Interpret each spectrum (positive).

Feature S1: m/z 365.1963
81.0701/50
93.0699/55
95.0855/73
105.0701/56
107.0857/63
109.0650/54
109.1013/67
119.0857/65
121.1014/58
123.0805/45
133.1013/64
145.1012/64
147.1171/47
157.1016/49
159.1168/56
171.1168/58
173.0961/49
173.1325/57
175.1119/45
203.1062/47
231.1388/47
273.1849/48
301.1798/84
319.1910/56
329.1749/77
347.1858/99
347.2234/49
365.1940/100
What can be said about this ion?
Likely formula C20H28O6 ([M+H]+, ion C20H29O6+). Likely class: Prenol lipids. Eluted at 500 s.
Annotated peaks: 365.1940 precursor | 347.1858 C20H27O5+ | 329.1749 C20H25O4+ | 319.1910 C19H27O4+ | 301.1798 C19H25O3+ | 273.1849 C18H25O2+ | 231.1388 C15H19O2+ | 203.1062 C13H15O2+ | 175.1119 C12H15O+ | 173.1325 C13H17+ | 173.0961 C12H13O+ | 171.1168 C13H15+ | 157.1016 C12H13+ | 147.1171 C11H15+ | 123.0805 C8H11O+ | 119.0857 C9H11+ | 109.1013 C8H13+ | 109.0650 C7H9O+ | 107.0857 C8H11+ | 105.0701 C8H9+ | 95.0855 C7H11+ | 93.0699 C7H9+ | 81.0701 C6H9+

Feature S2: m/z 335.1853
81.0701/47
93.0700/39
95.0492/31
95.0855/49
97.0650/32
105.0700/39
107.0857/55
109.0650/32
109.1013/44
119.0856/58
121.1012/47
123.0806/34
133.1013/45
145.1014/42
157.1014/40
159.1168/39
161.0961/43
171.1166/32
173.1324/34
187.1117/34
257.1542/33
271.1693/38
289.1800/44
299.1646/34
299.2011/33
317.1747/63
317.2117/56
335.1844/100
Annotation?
The ion is C19H27O5+. Eluted at 510 s.
Annotated peaks: 335.1844 precursor | 317.1747 C19H25O4+ | 299.1646 C19H23O3+ | 289.1800 C18H25O3+ | 271.1693 C18H23O2+ | 257.1542 C17H21O2+ | 187.1117 C13H15O+ | 173.1324 C13H17+ | 171.1166 C13H15+ | 161.0961 C11H13O+ | 157.1014 C12H13+ | 123.0806 C8H11O+ | 119.0856 C9H11+ | 109.1013 C8H13+ | 109.0650 C7H9O+ | 107.0857 C8H11+ | 105.0700 C8H9+ | 97.0650 C6H9O+ | 95.0855 C7H11+ | 95.0492 C6H7O+ | 93.0700 C7H9+ | 81.0701 C6H9+

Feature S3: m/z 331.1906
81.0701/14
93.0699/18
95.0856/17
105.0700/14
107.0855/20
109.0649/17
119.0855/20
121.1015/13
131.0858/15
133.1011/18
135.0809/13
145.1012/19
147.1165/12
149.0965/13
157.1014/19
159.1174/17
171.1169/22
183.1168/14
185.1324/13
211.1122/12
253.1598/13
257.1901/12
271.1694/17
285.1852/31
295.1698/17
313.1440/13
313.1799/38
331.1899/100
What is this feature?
The ion is C20H27O4+. Eluted at 506 s.
Annotated peaks: 331.1899 precursor | 313.1799 C20H25O3+ | 295.1698 C20H23O2+ | 285.1852 C19H25O2+ | 271.1694 C18H23O2+ | 257.1901 C18H25O+ | 253.1598 C18H21O+ | 211.1122 C15H15O+ | 185.1324 C14H17+ | 183.1168 C14H15+ | 171.1169 C13H15+ | 157.1014 C12H13+ | 149.0965 C10H13O+ | 147.1165 C11H15+ | 131.0858 C10H11+ | 119.0855 C9H11+ | 109.0649 C7H9O+ | 107.0855 C8H11+ | 105.0700 C8H9+ | 95.0856 C7H11+ | 93.0699 C7H9+ | 81.0701 C6H9+

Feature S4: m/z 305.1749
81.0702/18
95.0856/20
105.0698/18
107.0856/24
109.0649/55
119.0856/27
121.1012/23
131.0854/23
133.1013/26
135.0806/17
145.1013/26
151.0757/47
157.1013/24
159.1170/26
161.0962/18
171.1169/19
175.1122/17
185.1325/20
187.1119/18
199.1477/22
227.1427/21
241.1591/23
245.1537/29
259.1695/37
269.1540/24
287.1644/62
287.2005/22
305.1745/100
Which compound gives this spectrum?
The ion is C18H25O4+. Eluted at 504 s.
Annotated peaks: 305.1745 precursor | 287.1644 C18H23O3+ | 269.1540 C18H21O2+ | 259.1695 C17H23O2+ | 245.1537 C16H21O2+ | 241.1591 C17H21O+ | 227.1427 C16H19O+ | 199.1477 C15H19+ | 187.1119 C13H15O+ | 185.1325 C14H17+ | 175.1122 C12H15O+ | 171.1169 C13H15+ | 161.0962 C11H13O+ | 157.1013 C12H13+ | 151.0757 C9H11O2+ | 131.0854 C10H11+ | 119.0856 C9H11+ | 109.0649 C7H9O+ | 107.0856 C8H11+ | 105.0698 C8H9+ | 95.0856 C7H11+ | 81.0702 C6H9+

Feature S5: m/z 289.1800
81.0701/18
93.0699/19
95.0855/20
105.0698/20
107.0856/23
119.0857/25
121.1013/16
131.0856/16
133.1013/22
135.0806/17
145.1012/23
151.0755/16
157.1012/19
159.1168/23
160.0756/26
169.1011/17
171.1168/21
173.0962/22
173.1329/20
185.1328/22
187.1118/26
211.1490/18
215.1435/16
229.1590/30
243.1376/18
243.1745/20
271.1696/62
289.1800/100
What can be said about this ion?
The ion is C18H25O3+. Eluted at 510 s.
Annotated peaks: 289.1800 precursor | 271.1696 C18H23O2+ | 243.1745 C17H23O+ | 243.1376 C16H19O2+ | 229.1590 C16H21O+ | 215.1435 C15H19O+ | 211.1490 C16H19+ | 187.1118 C13H15O+ | 185.1328 C14H17+ | 173.1329 C13H17+ | 173.0962 C12H13O+ | 171.1168 C13H15+ | 169.1011 C13H13+ | 157.1012 C12H13+ | 151.0755 C9H11O2+ | 131.0856 C10H11+ | 119.0857 C9H11+ | 107.0856 C8H11+ | 105.0698 C8H9+ | 95.0855 C7H11+ | 93.0699 C7H9+ | 81.0701 C6H9+

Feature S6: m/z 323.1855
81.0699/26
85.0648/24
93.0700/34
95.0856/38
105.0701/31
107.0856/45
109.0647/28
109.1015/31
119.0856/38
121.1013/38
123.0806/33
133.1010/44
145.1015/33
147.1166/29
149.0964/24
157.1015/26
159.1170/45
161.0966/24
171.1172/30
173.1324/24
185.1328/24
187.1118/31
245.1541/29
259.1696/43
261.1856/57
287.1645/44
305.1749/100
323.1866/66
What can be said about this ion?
Likely formula C18H26O5 ([M+H]+, ion C18H27O5+). Eluted at 499 s.
Annotated peaks: 323.1866 precursor | 305.1749 C18H25O4+ | 287.1645 C18H23O3+ | 261.1856 C17H25O2+ | 259.1696 C17H23O2+ | 245.1541 C16H21O2+ | 187.1118 C13H15O+ | 185.1328 C14H17+ | 173.1324 C13H17+ | 171.1172 C13H15+ | 161.0966 C11H13O+ | 157.1015 C12H13+ | 149.0964 C10H13O+ | 147.1166 C11H15+ | 123.0806 C8H11O+ | 119.0856 C9H11+ | 109.1015 C8H13+ | 109.0647 C7H9O+ | 107.0856 C8H11+ | 105.0701 C8H9+ | 95.0856 C7H11+ | 93.0700 C7H9+ | 85.0648 C5H9O+ | 81.0699 C6H9+

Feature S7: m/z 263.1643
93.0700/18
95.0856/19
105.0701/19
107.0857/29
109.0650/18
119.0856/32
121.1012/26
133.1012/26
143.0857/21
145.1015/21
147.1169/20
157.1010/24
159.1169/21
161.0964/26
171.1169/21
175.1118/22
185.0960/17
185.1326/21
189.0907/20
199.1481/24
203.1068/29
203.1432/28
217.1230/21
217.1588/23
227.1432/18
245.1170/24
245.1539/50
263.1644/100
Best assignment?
The ion is C16H23O3+. Eluted at 500 s.
Annotated peaks: 263.1644 precursor | 245.1539 C16H21O2+ | 227.1432 C16H19O+ | 217.1588 C15H21O+ | 217.1230 C14H17O2+ | 203.1432 C14H19O+ | 203.1068 C13H15O2+ | 199.1481 C15H19+ | 189.0907 C12H13O2+ | 185.1326 C14H17+ | 185.0960 C13H13O+ | 175.1118 C12H15O+ | 171.1169 C13H15+ | 161.0964 C11H13O+ | 157.1010 C12H13+ | 147.1169 C11H15+ | 143.0857 C11H11+ | 119.0856 C9H11+ | 109.0650 C7H9O+ | 107.0857 C8H11+ | 105.0701 C8H9+ | 95.0856 C7H11+ | 93.0700 C7H9+

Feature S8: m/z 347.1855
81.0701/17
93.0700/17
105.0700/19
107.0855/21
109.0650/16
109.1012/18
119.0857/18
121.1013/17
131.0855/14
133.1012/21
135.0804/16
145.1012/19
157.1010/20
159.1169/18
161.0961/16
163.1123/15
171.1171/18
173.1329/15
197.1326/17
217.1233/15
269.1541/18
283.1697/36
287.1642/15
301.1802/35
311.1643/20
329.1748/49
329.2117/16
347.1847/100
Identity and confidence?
The ion is C20H27O5+. Eluted at 498 s.
Annotated peaks: 347.1847 precursor | 329.1748 C20H25O4+ | 311.1643 C20H23O3+ | 301.1802 C19H25O3+ | 287.1642 C18H23O3+ | 283.1697 C19H23O2+ | 269.1541 C18H21O2+ | 217.1233 C14H17O2+ | 197.1326 C15H17+ | 173.1329 C13H17+ | 171.1171 C13H15+ | 163.1123 C11H15O+ | 161.0961 C11H13O+ | 157.1010 C12H13+ | 131.0855 C10H11+ | 119.0857 C9H11+ | 109.1012 C8H13+ | 109.0650 C7H9O+ | 107.0855 C8H11+ | 105.0700 C8H9+ | 93.0700 C7H9+ | 81.0701 C6H9+

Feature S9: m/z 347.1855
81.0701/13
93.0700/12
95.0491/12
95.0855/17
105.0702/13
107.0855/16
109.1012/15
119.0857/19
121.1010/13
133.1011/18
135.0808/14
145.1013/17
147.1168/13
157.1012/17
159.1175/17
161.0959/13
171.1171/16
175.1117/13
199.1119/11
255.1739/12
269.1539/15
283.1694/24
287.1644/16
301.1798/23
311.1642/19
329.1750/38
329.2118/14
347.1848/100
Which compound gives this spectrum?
The ion is C20H27O5+. Eluted at 505 s.
Annotated peaks: 347.1848 precursor | 329.1750 C20H25O4+ | 311.1642 C20H23O3+ | 301.1798 C19H25O3+ | 287.1644 C18H23O3+ | 283.1694 C19H23O2+ | 269.1539 C18H21O2+ | 255.1739 C18H23O+ | 199.1119 C14H15O+ | 175.1117 C12H15O+ | 171.1171 C13H15+ | 161.0959 C11H13O+ | 157.1012 C12H13+ | 147.1168 C11H15+ | 119.0857 C9H11+ | 109.1012 C8H13+ | 107.0855 C8H11+ | 105.0702 C8H9+ | 95.0855 C7H11+ | 95.0491 C6H7O+ | 93.0700 C7H9+ | 81.0701 C6H9+

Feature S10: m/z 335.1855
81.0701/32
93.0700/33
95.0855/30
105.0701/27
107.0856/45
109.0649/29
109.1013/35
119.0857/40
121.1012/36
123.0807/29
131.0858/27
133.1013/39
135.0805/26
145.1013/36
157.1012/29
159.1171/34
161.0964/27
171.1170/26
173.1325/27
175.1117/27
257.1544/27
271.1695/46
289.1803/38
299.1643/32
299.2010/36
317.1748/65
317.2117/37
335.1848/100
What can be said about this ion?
The ion is C19H27O5+. Eluted at 498 s.
Annotated peaks: 335.1848 precursor | 317.1748 C19H25O4+ | 299.1643 C19H23O3+ | 289.1803 C18H25O3+ | 271.1695 C18H23O2+ | 257.1544 C17H21O2+ | 175.1117 C12H15O+ | 173.1325 C13H17+ | 171.1170 C13H15+ | 161.0964 C11H13O+ | 157.1012 C12H13+ | 131.0858 C10H11+ | 123.0807 C8H11O+ | 119.0857 C9H11+ | 109.1013 C8H13+ | 109.0649 C7H9O+ | 107.0856 C8H11+ | 105.0701 C8H9+ | 95.0855 C7H11+ | 93.0700 C7H9+ | 81.0701 C6H9+

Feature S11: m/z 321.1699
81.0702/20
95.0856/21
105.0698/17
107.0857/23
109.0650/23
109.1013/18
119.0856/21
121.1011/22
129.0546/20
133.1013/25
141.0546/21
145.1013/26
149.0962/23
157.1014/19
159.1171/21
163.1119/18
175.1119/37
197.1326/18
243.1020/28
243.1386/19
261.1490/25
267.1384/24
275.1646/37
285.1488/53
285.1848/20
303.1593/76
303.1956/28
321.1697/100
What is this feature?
The ion is C18H25O5+. Eluted at 501 s.
Annotated peaks: 321.1697 precursor | 303.1593 C18H23O4+ | 285.1488 C18H21O3+ | 275.1646 C17H23O3+ | 267.1384 C18H19O2+ | 261.1490 C16H21O3+ | 243.1386 C16H19O2+ | 243.1020 C15H15O3+ | 197.1326 C15H17+ | 175.1119 C12H15O+ | 163.1119 C11H15O+ | 157.1014 C12H13+ | 149.0962 C10H13O+ | 141.0546 C7H9O3+ | 129.0546 C6H9O3+ | 119.0856 C9H11+ | 109.1013 C8H13+ | 109.0650 C7H9O+ | 107.0857 C8H11+ | 105.0698 C8H9+ | 95.0856 C7H11+ | 81.0702 C6H9+

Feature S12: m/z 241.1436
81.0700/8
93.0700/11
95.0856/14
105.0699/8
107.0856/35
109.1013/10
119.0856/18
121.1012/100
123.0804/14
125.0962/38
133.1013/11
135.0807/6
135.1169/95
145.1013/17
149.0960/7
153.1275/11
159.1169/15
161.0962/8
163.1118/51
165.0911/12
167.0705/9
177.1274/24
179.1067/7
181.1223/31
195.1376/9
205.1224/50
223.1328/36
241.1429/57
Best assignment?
Likely formula C13H20O4 ([M+H]+, ion C13H21O4+). Eluted at 502 s.
Annotated peaks: 241.1429 precursor | 223.1328 C13H19O3+ | 205.1224 C13H17O2+ | 195.1376 C12H19O2+ | 181.1223 C11H17O2+ | 179.1067 C11H15O2+ | 177.1274 C12H17O+ | 167.0705 C9H11O3+ | 165.0911 C10H13O2+ | 163.1118 C11H15O+ | 161.0962 C11H13O+ | 153.1275 C10H17O+ | 149.0960 C10H13O+ | 135.1169 C10H15+ | 125.0962 C8H13O+ | 123.0804 C8H11O+ | 119.0856 C9H11+ | 109.1013 C8H13+ | 107.0856 C8H11+ | 105.0699 C8H9+ | 95.0856 C7H11+ | 93.0700 C7H9+ | 81.0700 C6H9+

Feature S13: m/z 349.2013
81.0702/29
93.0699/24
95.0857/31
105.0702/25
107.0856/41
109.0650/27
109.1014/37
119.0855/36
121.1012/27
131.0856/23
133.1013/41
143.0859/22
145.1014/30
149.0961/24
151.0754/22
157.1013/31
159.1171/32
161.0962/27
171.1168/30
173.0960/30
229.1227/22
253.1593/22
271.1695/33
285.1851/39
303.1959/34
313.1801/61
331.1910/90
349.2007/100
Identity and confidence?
Likely formula C20H28O5 ([M+H]+, ion C20H29O5+). Eluted at 505 s.
Annotated peaks: 349.2007 precursor | 331.1910 C20H27O4+ | 313.1801 C20H25O3+ | 303.1959 C19H27O3+ | 285.1851 C19H25O2+ | 271.1695 C18H23O2+ | 253.1593 C18H21O+ | 229.1227 C15H17O2+ | 173.0960 C12H13O+ | 171.1168 C13H15+ | 161.0962 C11H13O+ | 157.1013 C12H13+ | 151.0754 C9H11O2+ | 149.0961 C10H13O+ | 143.0859 C11H11+ | 131.0856 C10H11+ | 119.0855 C9H11+ | 109.1014 C8H13+ | 109.0650 C7H9O+ | 107.0856 C8H11+ | 105.0702 C8H9+ | 95.0857 C7H11+ | 93.0699 C7H9+ | 81.0702 C6H9+

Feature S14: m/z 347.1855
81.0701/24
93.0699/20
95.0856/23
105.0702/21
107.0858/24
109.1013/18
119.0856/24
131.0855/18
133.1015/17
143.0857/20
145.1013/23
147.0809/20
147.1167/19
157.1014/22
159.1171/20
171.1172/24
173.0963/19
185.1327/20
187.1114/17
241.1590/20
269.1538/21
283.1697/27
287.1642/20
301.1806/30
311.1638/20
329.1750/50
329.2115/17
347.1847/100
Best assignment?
The ion is C20H27O5+. Eluted at 511 s.
Annotated peaks: 347.1847 precursor | 329.1750 C20H25O4+ | 311.1638 C20H23O3+ | 301.1806 C19H25O3+ | 287.1642 C18H23O3+ | 283.1697 C19H23O2+ | 269.1538 C18H21O2+ | 241.1590 C17H21O+ | 187.1114 C13H15O+ | 185.1327 C14H17+ | 173.0963 C12H13O+ | 171.1172 C13H15+ | 157.1014 C12H13+ | 147.1167 C11H15+ | 147.0809 C10H11O+ | 143.0857 C11H11+ | 131.0855 C10H11+ | 119.0856 C9H11+ | 109.1013 C8H13+ | 107.0858 C8H11+ | 105.0702 C8H9+ | 95.0856 C7H11+ | 93.0699 C7H9+ | 81.0701 C6H9+

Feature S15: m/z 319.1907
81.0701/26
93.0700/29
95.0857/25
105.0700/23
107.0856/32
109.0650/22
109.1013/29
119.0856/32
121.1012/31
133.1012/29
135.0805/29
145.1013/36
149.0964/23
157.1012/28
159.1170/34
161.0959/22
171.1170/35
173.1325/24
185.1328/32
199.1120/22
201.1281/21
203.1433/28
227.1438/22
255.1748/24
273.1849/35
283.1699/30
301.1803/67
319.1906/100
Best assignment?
The ion is C19H27O4+. Eluted at 501 s.
Annotated peaks: 319.1906 precursor | 301.1803 C19H25O3+ | 283.1699 C19H23O2+ | 273.1849 C18H25O2+ | 255.1748 C18H23O+ | 227.1438 C16H19O+ | 203.1433 C14H19O+ | 201.1281 C14H17O+ | 199.1120 C14H15O+ | 185.1328 C14H17+ | 173.1325 C13H17+ | 171.1170 C13H15+ | 161.0959 C11H13O+ | 157.1012 C12H13+ | 149.0964 C10H13O+ | 119.0856 C9H11+ | 109.1013 C8H13+ | 109.0650 C7H9O+ | 107.0856 C8H11+ | 105.0700 C8H9+ | 95.0857 C7H11+ | 93.0700 C7H9+ | 81.0701 C6H9+

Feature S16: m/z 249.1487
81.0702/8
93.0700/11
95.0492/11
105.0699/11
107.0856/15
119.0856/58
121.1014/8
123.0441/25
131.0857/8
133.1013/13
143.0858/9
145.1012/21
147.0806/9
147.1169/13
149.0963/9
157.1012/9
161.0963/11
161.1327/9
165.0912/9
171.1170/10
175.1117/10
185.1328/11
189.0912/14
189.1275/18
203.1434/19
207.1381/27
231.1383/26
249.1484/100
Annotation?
The ion is C15H21O3+. Eluted at 512 s.
Annotated peaks: 249.1484 precursor | 231.1383 C15H19O2+ | 207.1381 C13H19O2+ | 203.1434 C14H19O+ | 189.1275 C13H17O+ | 189.0912 C12H13O2+ | 185.1328 C14H17+ | 175.1117 C12H15O+ | 171.1170 C13H15+ | 165.0912 C10H13O2+ | 161.1327 C12H17+ | 161.0963 C11H13O+ | 157.1012 C12H13+ | 149.0963 C10H13O+ | 147.1169 C11H15+ | 147.0806 C10H11O+ | 143.0858 C11H11+ | 131.0857 C10H11+ | 123.0441 C7H7O2+ | 119.0856 C9H11+ | 107.0856 C8H11+ | 105.0699 C8H9+ | 95.0492 C6H7O+ | 93.0700 C7H9+ | 81.0702 C6H9+

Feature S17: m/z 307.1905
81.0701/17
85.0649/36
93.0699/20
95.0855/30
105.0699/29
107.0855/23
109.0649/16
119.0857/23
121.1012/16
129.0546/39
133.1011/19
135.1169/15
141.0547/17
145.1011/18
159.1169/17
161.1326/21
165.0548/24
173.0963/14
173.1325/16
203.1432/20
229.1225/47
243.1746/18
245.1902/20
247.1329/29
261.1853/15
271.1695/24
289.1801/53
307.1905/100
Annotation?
The ion is C18H27O4+. Eluted at 503 s.
Annotated peaks: 307.1905 precursor | 289.1801 C18H25O3+ | 271.1695 C18H23O2+ | 261.1853 C17H25O2+ | 247.1329 C15H19O3+ | 245.1902 C17H25O+ | 243.1746 C17H23O+ | 229.1225 C15H17O2+ | 203.1432 C14H19O+ | 173.1325 C13H17+ | 173.0963 C12H13O+ | 165.0548 C9H9O3+ | 161.1326 C12H17+ | 141.0547 C7H9O3+ | 135.1169 C10H15+ | 129.0546 C6H9O3+ | 119.0857 C9H11+ | 109.0649 C7H9O+ | 107.0855 C8H11+ | 105.0699 C8H9+ | 95.0855 C7H11+ | 93.0699 C7H9+ | 85.0649 C5H9O+ | 81.0701 C6H9+

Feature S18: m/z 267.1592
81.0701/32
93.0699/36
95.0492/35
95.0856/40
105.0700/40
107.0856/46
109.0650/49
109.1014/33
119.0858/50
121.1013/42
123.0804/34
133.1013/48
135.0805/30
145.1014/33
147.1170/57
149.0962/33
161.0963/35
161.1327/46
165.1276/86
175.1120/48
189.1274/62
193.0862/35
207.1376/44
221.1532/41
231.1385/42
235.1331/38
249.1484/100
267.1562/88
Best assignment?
No confident match or formula. Eluted at 499 s.

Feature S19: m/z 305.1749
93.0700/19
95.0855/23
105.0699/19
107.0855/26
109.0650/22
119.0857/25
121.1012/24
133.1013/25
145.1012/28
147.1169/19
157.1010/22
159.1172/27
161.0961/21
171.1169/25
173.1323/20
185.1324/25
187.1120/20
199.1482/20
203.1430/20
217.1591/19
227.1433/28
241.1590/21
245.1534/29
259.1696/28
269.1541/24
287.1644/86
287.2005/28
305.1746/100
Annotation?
The ion is C18H25O4+. Eluted at 511 s.
Annotated peaks: 305.1746 precursor | 287.1644 C18H23O3+ | 269.1541 C18H21O2+ | 259.1696 C17H23O2+ | 245.1534 C16H21O2+ | 241.1590 C17H21O+ | 227.1433 C16H19O+ | 217.1591 C15H21O+ | 203.1430 C14H19O+ | 199.1482 C15H19+ | 187.1120 C13H15O+ | 185.1324 C14H17+ | 173.1323 C13H17+ | 171.1169 C13H15+ | 161.0961 C11H13O+ | 157.1010 C12H13+ | 147.1169 C11H15+ | 119.0857 C9H11+ | 109.0650 C7H9O+ | 107.0855 C8H11+ | 105.0699 C8H9+ | 95.0855 C7H11+ | 93.0700 C7H9+

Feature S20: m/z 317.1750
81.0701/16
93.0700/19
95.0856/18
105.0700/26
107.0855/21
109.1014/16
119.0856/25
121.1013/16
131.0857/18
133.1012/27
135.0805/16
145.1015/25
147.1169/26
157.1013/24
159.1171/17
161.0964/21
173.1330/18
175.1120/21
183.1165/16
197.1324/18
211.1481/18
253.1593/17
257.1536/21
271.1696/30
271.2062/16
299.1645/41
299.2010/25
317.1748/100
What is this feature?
The ion is C19H25O4+. Eluted at 501 s.
Annotated peaks: 317.1748 precursor | 299.1645 C19H23O3+ | 271.1696 C18H23O2+ | 257.1536 C17H21O2+ | 253.1593 C18H21O+ | 211.1481 C16H19+ | 197.1324 C15H17+ | 183.1165 C14H15+ | 175.1120 C12H15O+ | 173.1330 C13H17+ | 161.0964 C11H13O+ | 157.1013 C12H13+ | 147.1169 C11H15+ | 131.0857 C10H11+ | 119.0856 C9H11+ | 109.1014 C8H13+ | 107.0855 C8H11+ | 105.0700 C8H9+ | 95.0856 C7H11+ | 93.0700 C7H9+ | 81.0701 C6H9+

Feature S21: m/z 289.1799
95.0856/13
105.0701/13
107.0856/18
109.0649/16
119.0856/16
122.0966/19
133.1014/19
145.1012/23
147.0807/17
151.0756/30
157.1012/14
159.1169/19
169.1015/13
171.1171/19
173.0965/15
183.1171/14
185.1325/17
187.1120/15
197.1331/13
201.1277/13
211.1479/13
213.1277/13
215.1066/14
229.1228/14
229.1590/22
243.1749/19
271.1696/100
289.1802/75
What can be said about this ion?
The ion is C18H25O3+. Eluted at 500 s.
Annotated peaks: 289.1802 precursor | 271.1696 C18H23O2+ | 243.1749 C17H23O+ | 229.1590 C16H21O+ | 229.1228 C15H17O2+ | 215.1066 C14H15O2+ | 213.1277 C15H17O+ | 211.1479 C16H19+ | 201.1277 C14H17O+ | 197.1331 C15H17+ | 187.1120 C13H15O+ | 185.1325 C14H17+ | 183.1171 C14H15+ | 173.0965 C12H13O+ | 171.1171 C13H15+ | 169.1015 C13H13+ | 157.1012 C12H13+ | 151.0756 C9H11O2+ | 147.0807 C10H11O+ | 119.0856 C9H11+ | 109.0649 C7H9O+ | 107.0856 C8H11+ | 105.0701 C8H9+ | 95.0856 C7H11+

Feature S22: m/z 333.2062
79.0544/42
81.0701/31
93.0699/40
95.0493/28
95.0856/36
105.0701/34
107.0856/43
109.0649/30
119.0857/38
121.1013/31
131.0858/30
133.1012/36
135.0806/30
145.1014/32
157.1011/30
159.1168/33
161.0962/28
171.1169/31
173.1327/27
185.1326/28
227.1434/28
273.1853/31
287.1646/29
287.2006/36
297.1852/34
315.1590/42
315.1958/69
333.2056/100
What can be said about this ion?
The ion is C20H29O4+. Eluted at 512 s.
Annotated peaks: 333.2056 precursor | 315.1958 C20H27O3+ | 297.1852 C20H25O2+ | 287.2006 C19H27O2+ | 287.1646 C18H23O3+ | 273.1853 C18H25O2+ | 227.1434 C16H19O+ | 185.1326 C14H17+ | 173.1327 C13H17+ | 171.1169 C13H15+ | 161.0962 C11H13O+ | 157.1011 C12H13+ | 131.0858 C10H11+ | 119.0857 C9H11+ | 109.0649 C7H9O+ | 107.0856 C8H11+ | 105.0701 C8H9+ | 95.0856 C7H11+ | 95.0493 C6H7O+ | 93.0699 C7H9+ | 81.0701 C6H9+ | 79.0544 C6H7+

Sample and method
Source given for the study: environmental samples
Instrument: Q Exactive
Study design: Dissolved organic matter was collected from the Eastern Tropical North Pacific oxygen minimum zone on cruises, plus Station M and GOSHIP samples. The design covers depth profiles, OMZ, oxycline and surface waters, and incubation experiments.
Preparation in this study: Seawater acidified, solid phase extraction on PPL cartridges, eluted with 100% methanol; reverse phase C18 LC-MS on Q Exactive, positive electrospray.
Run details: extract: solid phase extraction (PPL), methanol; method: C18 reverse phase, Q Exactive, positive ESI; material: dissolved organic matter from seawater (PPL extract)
Data set: Lab ETNP 2017 and 2018
Tags: DOM, marine metabolomes
